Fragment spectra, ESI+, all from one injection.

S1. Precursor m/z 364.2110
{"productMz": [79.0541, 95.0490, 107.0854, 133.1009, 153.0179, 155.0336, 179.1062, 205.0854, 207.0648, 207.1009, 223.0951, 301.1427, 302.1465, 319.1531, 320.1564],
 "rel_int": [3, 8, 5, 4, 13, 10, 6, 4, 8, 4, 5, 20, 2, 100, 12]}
Ion formula C20H30NO5+; adduct and structure open. Confidence 0.98. Retention 3.6 min.
Peak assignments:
m/z 95.0490 C6H7O+
m/z 107.0854 C8H11+
m/z 133.1009 C10H13+
m/z 153.0179 C7H5O4+
m/z 155.0336 C7H7O4+
m/z 179.1062 C11H15O2+
m/z 205.0854 C12H13O3+
m/z 207.0648 C11H11O4+
m/z 207.1009 C12H15O3+
m/z 223.0951 C12H15O4+
m/z 301.1427 C18H21O4+ (C2H9NO lost)
m/z 319.1531 C18H23O5+ (C2H7N lost)

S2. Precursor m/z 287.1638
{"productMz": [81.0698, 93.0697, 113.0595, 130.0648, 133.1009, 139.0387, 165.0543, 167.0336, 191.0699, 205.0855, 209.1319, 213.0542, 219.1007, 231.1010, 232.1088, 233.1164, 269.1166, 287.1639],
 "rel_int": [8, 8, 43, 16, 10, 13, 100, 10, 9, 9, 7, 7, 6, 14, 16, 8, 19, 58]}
Ion formula C18H23O3+; adduct and structure open. Confidence 0.99. Retention 3.6 min.
Chance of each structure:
COc1cc(C2C(C)C=CC3CC=CCC32)oc(=O)c1C as [M+H]+ (in silico) 0.07
prosolanapyrone II, CC=CC=CCCCCC=Cc1cc(OC)c(CO)c(=O)o1 as [M+H-H2O]+ 0.05
none of these 0.88
Peak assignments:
m/z 81.0698 C6H9+
m/z 93.0697 C7H9+
m/z 113.0595 C6H9O2+
m/z 133.1009 C10H13+
m/z 139.0387 C7H7O3+
m/z 165.0543 C9H9O3+
m/z 191.0699 C11H11O3+ (C7H12 lost)
m/z 205.0855 C12H13O3+ (C6H10 lost)
m/z 209.1319 C16H17+ (C2H6O3 lost)
m/z 219.1007 C13H15O3+ (C5H8 lost)
m/z 231.1010 C14H15O3+ (C4H8 lost)
m/z 232.1088 C14H16O3+•
m/z 233.1164 C14H17O3+ (C4H6 lost)
m/z 287.1639 precursor

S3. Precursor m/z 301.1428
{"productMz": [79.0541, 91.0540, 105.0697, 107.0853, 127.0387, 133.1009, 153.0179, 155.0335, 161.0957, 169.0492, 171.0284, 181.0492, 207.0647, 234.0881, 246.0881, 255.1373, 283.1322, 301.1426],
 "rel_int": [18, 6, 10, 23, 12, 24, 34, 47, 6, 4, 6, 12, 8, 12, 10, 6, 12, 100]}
Ion formula C18H21O4+; adduct and structure open. Confidence 1.00. Retention 3.6 min.
Peak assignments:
m/z 79.0541 C6H7+
m/z 91.0540 C7H7+
m/z 105.0697 C8H9+
m/z 107.0853 C8H11+
m/z 127.0387 C6H7O3+
m/z 133.1009 C10H13+
m/z 153.0179 C7H5O4+
m/z 155.0335 C7H7O4+
m/z 161.0957 C11H13O+
m/z 169.0492 C8H9O4+
m/z 181.0492 C9H9O4+
m/z 207.0647 C11H11O4+ (C7H10 lost)
m/z 234.0881 C13H14O4+•
m/z 246.0881 C14H14O4+•
m/z 255.1373 C17H19O2+ (CH2O2 lost)
m/z 283.1322 C18H19O3+ (H2O lost)
m/z 301.1426 precursor

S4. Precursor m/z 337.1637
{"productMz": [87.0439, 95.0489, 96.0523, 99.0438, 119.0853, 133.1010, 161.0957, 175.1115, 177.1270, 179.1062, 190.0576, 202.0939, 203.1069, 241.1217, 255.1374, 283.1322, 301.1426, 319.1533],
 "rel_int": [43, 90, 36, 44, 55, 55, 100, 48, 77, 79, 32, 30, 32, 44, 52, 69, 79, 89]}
Ion formula C18H25O6+; adduct and structure open. Confidence 0.99. Retention 3.7 min.
Peak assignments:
m/z 87.0439 C4H7O2+
m/z 95.0489 C6H7O+
m/z 99.0438 C5H7O2+
m/z 119.0853 C9H11+
m/z 133.1010 C10H13+
m/z 161.0957 C11H13O+
m/z 175.1115 C12H15O+
m/z 177.1270 C12H17O+
m/z 179.1062 C11H15O2+
m/z 203.1069 C13H15O2+
m/z 241.1217 C16H17O2+ (C2H8O4 lost)
m/z 255.1374 C17H19O2+ (CH6O4 lost)
m/z 283.1322 C18H19O3+ (3 H2O lost)
m/z 301.1426 C18H21O4+ (2 H2O lost)
m/z 319.1533 C18H23O5+ (H2O lost)

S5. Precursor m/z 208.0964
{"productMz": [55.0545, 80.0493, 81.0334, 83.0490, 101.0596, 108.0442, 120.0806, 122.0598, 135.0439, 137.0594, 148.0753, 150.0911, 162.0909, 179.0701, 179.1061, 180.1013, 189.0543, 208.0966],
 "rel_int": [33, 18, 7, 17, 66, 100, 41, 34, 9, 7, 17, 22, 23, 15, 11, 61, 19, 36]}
Ion formula C11H14NO3+; adduct and structure open. Confidence 0.99. Retention 3.7 min.
Chance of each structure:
5-[2-formyl-5-(hydroxymethyl)pyrrol-1-yl]pentanoic acid, O=Cc1ccc(CO)n1CCCCC(=O)O as [M+H-H2O]+ (in silico) 0.06
CC(C)C1C(=O)OCc2ccc(C=O)n21 as [M+H]+ 0.06
CC(CC(=O)O)Cn1c(C=O)ccc1CO as [M+H-H2O]+ (in silico) 0.03
none of these 0.85
Peak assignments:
m/z 55.0545 C4H7+
m/z 80.0493 C5H6N+
m/z 81.0334 C5H5O+
m/z 83.0490 C5H7O+
m/z 101.0596 C5H9O2+
m/z 108.0442 C6H6NO+
m/z 120.0806 C8H10N+ (C3H4O3 lost)
m/z 122.0598 C7H8NO+ (C4H6O2 lost)
m/z 135.0439 C8H7O2+ (C3H7NO lost)
m/z 137.0594 C8H9O2+ (C3H5NO lost)
m/z 148.0753 C9H10NO+ (C2H4O2 lost)
m/z 150.0911 C9H12NO+ (C2H2O2 lost)
m/z 162.0909 C10H12NO+ (CH2O2 lost)
m/z 179.0701 C10H11O3+ (CH3N lost)
m/z 180.1013 C10H14NO2+ (CO lost)
m/z 208.0966 precursor

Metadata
Species: Alternaria
Acquired on: Q Exactive
This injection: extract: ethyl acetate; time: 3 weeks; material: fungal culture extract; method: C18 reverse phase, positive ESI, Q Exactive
Title: Chemical and Genetic Fungal Diversity
